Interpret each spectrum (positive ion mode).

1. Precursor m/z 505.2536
strong (>30%): 176.992 [C3H7NaO5P+] 195.002 [C3H9NaO6P+] 311.257 [C19H35O3+] 505.251 [C22H43NaO9P+ precursor]
medium (5-30%): 269.039 [C6H15NaO8P+] 312.261 351.250 [C19H36NaO4+] 413.205 [C19H35NaO6P+] 431.216 [C19H37NaO7P+] 487.242 [C22H41NaO8P+]
-> Lipid LPG 16:1 (C22H43O9P, [M+Na]+); chains and positions are not fixed. (p = 0.99). RT 10.0 min.

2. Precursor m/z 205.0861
strong (>30%): 205.085 [C12H13O3+ precursor]
medium (5-30%): 105.070 [C8H9+] 107.086 [C8H11+] 119.085 [C9H11+] 121.101 [C9H13+] 131.085 [C10H11+] 135.080 [C9H11O+] 135.117 145.101 149.096 [C10H13O+] 159.080 [C11H11O+] 159.117 161.096 [C11H13O+] 163.075 [C10H11O2+] 163.111 170.108 177.091 [C11H13O2+] 177.127 187.075 [C12H11O2+] 187.111 187.148
weak (<5%): 115.094
-> Composition C12H13O3+; not identified further. Possibly formed in the source. (p = 0.99). RT 9.7 min.

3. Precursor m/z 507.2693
strong (>30%): 176.992 [C3H7NaO5P+] 195.002 [C3H9NaO6P+] 313.273 [C19H37O3+] 507.267 [C22H45NaO9P+ precursor]
medium (5-30%): 269.039 [C6H15NaO8P+] 415.221 [C19H37NaO6P+] 433.231 [C19H39NaO7P+] 489.257 [C22H43NaO8P+]
weak (<5%): 353.265 [C19H38NaO4+]
-> Lipid LPG 16:0 (C22H45O9P, [M+Na]+); chains and positions are not fixed. (p = 0.93). RT 10.4 min.

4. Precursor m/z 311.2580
strong (>30%): 311.257 [C19H35O3+ precursor]
medium (5-30%): 83.085 [C6H11+] 97.101 [C7H13+]
weak (<5%): 57.070 [C4H9+] 69.069 [C5H9+] 71.085 [C5H11+] 73.028 [C3H5O2+] 81.069 [C6H9+] 85.101 [C6H13+] 95.085 [C7H11+] 97.064 [C6H9O+] 107.085 [C8H11+] 109.101 [C8H13+] 111.116 [C8H15+] 121.101 [C9H13+] 129.054 [C6H9O3+] 135.116 [C10H15+] 149.132 [C11H17+] 219.210 [C16H27+] 237.110 237.220 [C16H29O+] 255.230 [C16H31O2+]
-> Composition C19H35O3+; not identified further. Likely class: Glycerolipids. (p = 1.00). RT 10.0 min.

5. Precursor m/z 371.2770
strong (>30%): 371.275 [C19H40NaO5+ precursor]
medium (5-30%): 89.059 133.085
weak (<5%): 109.101 [C8H13+] 133.101 [C10H13+] 135.116 [C10H15+] 159.117 [C12H15+] 175.147 [C13H19+] 177.111 215.178 [C16H23+] 235.169 261.184 289.216 297.147 311.163 311.200 339.196 339.268 353.176 353.247 359.998 361.002
-> Ion C19H40NaO5+, likely [M+Na]+ of C19H40O5; structure open. Likely class: Organooxygen compounds. This ion alone may not settle the call. (p = 0.92). RT 9.9 min.

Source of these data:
Source given for the study: environmental samples
Instrument: LTQ Orbitrap Elite
Study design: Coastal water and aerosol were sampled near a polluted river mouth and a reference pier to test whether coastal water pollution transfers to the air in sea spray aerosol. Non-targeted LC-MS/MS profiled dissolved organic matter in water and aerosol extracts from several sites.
Material: seawater or river water
Method: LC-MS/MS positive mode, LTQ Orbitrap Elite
Extract: PPL solid-phase extraction
Setting: surf zone
Latitude and longitude as deposited: 32.63 N, 117.14 W
Title: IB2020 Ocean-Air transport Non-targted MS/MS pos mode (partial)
